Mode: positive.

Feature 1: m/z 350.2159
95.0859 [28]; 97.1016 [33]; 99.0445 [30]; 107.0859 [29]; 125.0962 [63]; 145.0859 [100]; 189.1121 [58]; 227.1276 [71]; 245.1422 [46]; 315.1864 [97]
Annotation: Ion formula C16H32NO7+; adduct and structure open. Confidence 0.95. Eluted at 237 s.
Annotated peaks: 245.1422 C15H19NO2+• | 189.1121 C9H17O4+ | 145.0859 C7H13O3+ | 125.0962 C8H13O+ | 107.0859 C8H11+ | 99.0445 C5H7O2+ | 97.1016 C7H13+ | 95.0859 C7H11+

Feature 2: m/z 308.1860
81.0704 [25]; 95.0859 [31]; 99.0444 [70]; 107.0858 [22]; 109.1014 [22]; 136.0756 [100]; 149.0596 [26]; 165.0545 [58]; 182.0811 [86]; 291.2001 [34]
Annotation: Ion formula C17H26NO4+; adduct and structure open. Likely class: Carboxylic acids and derivatives. Confidence 1.00. Eluted at 241 s.
Annotated peaks: 182.0811 C9H12NO3+ | 165.0545 C9H9O3+ | 149.0596 C9H9O2+ | 136.0756 C8H10NO+ | 109.1014 C8H13+ | 107.0858 C8H11+ | 99.0444 C5H7O2+ | 95.0859 C7H11+ | 81.0704 C6H9+

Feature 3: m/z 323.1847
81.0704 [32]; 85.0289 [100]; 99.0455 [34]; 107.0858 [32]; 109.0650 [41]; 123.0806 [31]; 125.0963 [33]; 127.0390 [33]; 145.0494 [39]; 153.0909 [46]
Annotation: Ion formula C18H27O5+; adduct and structure open. Confidence 0.97. Eluted at 241 s.
Annotated peaks: 153.0909 C9H13O2+ | 145.0494 C6H9O4+ | 127.0390 C6H7O3+ | 125.0963 C8H13O+ | 123.0806 C8H11O+ | 109.0650 C7H9O+ | 107.0858 C8H11+ | 85.0289 C4H5O2+ | 81.0704 C6H9+

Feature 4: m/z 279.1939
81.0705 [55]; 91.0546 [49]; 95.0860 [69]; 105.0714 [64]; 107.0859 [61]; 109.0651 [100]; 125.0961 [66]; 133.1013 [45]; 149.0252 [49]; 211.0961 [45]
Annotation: Unknown. Eluted at 248 s.

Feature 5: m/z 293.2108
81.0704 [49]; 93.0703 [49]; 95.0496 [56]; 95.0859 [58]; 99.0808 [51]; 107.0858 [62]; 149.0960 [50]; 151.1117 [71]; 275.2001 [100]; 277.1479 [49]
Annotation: Unknown. Eluted at 254 s.

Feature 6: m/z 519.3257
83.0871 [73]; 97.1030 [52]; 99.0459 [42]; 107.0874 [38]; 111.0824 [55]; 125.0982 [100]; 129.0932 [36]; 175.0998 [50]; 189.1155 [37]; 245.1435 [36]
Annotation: No annotation. Eluted at 258 s.

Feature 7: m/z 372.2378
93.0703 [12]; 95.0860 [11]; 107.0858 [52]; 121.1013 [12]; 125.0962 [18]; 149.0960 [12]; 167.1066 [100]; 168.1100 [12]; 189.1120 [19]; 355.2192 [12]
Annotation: Ion formula C19H34NO6+; adduct and structure open. Confidence 0.99. Eluted at 263 s.
Annotated peaks: 189.1120 C9H17O4+ | 167.1066 C10H15O2+ | 149.0960 C10H13O+ | 125.0962 C8H13O+ | 121.1013 C9H13+ | 107.0858 C8H11+ | 95.0860 C7H11+ | 93.0703 C7H9+

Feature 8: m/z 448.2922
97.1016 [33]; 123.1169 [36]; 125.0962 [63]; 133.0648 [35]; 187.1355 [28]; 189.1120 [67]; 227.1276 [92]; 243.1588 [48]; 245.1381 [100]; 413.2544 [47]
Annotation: Ion formula C22H42NO8+; adduct and structure open. Confidence 0.99. Eluted at 264 s.
Annotated peaks: 413.2544 C22H37O7+ loss of H2O + NH3 | 245.1381 C12H21O5+ | 243.1588 C13H23O4+ | 227.1276 C12H19O4+ | 189.1120 C9H17O4+ | 187.1355 C13H17N+• | 133.0648 C9H9O+ | 125.0962 C8H13O+ | 123.1169 C9H15+ | 97.1016 C7H13+

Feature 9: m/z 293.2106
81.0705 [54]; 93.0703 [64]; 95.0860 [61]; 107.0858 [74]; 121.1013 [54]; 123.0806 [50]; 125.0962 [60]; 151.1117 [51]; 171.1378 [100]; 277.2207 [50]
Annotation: No annotation. Eluted at 268 s.

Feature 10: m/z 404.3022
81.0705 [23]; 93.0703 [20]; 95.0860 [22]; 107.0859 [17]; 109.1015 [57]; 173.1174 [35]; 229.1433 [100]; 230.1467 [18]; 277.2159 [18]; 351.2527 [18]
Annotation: C21H42NO6+; most likely C21H38O6 as [M+NH4]+. No structure assigned. Confidence 0.93. Eluted at 277 s.
Annotated peaks: 351.2527 C21H35O4+ loss of 2 H2O + NH3 | 277.2159 C18H29O2+ | 229.1433 C12H21O4+ | 173.1174 C9H17O3+ | 109.1015 C8H13+ | 107.0859 C8H11+ | 95.0860 C7H11+ | 93.0703 C7H9+ | 81.0705 C6H9+

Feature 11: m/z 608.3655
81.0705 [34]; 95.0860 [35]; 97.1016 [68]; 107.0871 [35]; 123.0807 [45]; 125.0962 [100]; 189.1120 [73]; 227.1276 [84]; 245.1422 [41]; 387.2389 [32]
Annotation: Ion formula C29H54NO12+; adduct and structure open. Confidence 0.96. Eluted at 280 s.
Annotated peaks: 387.2389 C20H35O7+ | 245.1422 C15H19NO2+• | 227.1276 C12H19O4+ | 189.1120 C9H17O4+ | 125.0962 C8H13O+ | 123.0807 C8H11O+ | 97.1016 C7H13+ | 95.0860 C7H11+ | 81.0705 C6H9+

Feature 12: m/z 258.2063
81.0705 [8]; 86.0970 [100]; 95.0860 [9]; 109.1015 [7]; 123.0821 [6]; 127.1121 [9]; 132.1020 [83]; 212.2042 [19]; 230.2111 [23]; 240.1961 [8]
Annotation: C14H28NO3+; most likely C14H27NO3 as [M+H]+. No structure assigned. Likely class: Carboxylic acids and derivatives. Confidence 0.93. Eluted at 283 s.
Candidates for C14H27NO3 [M+H]+, with the chance of each: Leu-C8:0, CCCCCCCC(=O)NC(CC(C)C)C(=O)O: 14% | 3-methyl-2-(octanoylamino)pentanoic acid, CCCCCCCC(=O)NC(C(=O)O)C(C)CC (in silico): 6% | other: 80%
Annotated peaks: 240.1961 C14H26NO2+ loss of H2O | 230.2111 C13H28NO2+ loss of CO | 132.1020 C6H14NO2+ | 127.1121 C8H15O+ | 109.1015 C8H13+ | 95.0860 C7H11+ | 86.0970 C5H12N+ | 81.0705 C6H9+

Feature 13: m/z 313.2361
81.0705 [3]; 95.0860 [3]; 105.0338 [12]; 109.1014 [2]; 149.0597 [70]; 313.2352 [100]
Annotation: Not annotated. Eluted at 316 s.

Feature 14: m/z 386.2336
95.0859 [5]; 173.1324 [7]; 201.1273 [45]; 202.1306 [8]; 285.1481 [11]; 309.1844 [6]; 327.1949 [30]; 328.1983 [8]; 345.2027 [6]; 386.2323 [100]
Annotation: Ion formula C23H32NO4+; adduct and structure open. Confidence 0.93. Eluted at 316 s.
Annotated peaks: 386.2323 C23H32NO4+ precursor | 327.1949 C21H27O3+ loss of C2H5NO | 309.1844 C21H25O2+ loss of C2H7NO2 | 285.1481 C18H21O3+ | 201.1273 C14H17O+ | 173.1324 C13H17+ | 95.0859 C7H11+

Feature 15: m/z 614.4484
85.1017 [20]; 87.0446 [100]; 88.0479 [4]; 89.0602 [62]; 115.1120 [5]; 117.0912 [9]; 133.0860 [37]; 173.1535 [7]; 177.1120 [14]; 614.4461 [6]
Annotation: C30H64NO11+; most likely C30H60O11 as [M+NH4]+. No structure assigned. Likely class: Carboxylic acids and derivatives. Confidence 0.99. Eluted at 327 s.
Candidates for C30H60O11 [M+NH4]+, with the chance of each: CCCCCCCCCCOCCOCCOCCOCCOCCOCCOCCOCCOCCOC(C)=O: 49% | other: 51%
Annotated peaks: 614.4461 C30H64NO11+ precursor | 177.1120 C8H17O4+ | 173.1535 C10H21O2+ | 133.0860 C6H13O3+ | 117.0912 C6H13O2+ | 115.1120 C7H15O+ | 89.0602 C4H9O2+ | 87.0446 C4H7O2+ | 85.1017 C6H13+

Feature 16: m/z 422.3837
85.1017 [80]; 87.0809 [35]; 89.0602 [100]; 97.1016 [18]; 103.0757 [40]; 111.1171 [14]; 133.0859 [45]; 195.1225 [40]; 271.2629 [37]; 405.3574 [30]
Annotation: C23H52NO5+; most likely C23H48O5 as [M+NH4]+. No structure assigned. Likely class: Organooxygen compounds. Confidence 0.91. Eluted at 353 s.
Candidates for C23H48O5 [M+NH4]+, with the chance of each: 2-[2-[2-(2-pentadecoxyethoxy)ethoxy]ethoxy]ethanol, CCCCCCCCCCCCCCCOCCOCCOCCOCCO: 55% | other: 45%
Annotated peaks: 405.3574 C23H49O5+ loss of NH3 | 195.1225 C8H19O5+ | 111.1171 C8H15+ | 103.0757 C5H11O2+ | 97.1016 C7H13+ | 87.0809 C5H11O+ | 85.1017 C6H13+

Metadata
Listed for the study as a whole: Homo sapiens, environmental samples
MS platform: Orbitrap (Q-Exactive)
Study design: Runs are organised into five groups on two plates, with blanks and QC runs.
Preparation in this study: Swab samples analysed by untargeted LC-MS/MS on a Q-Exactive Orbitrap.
This injection: material: swab
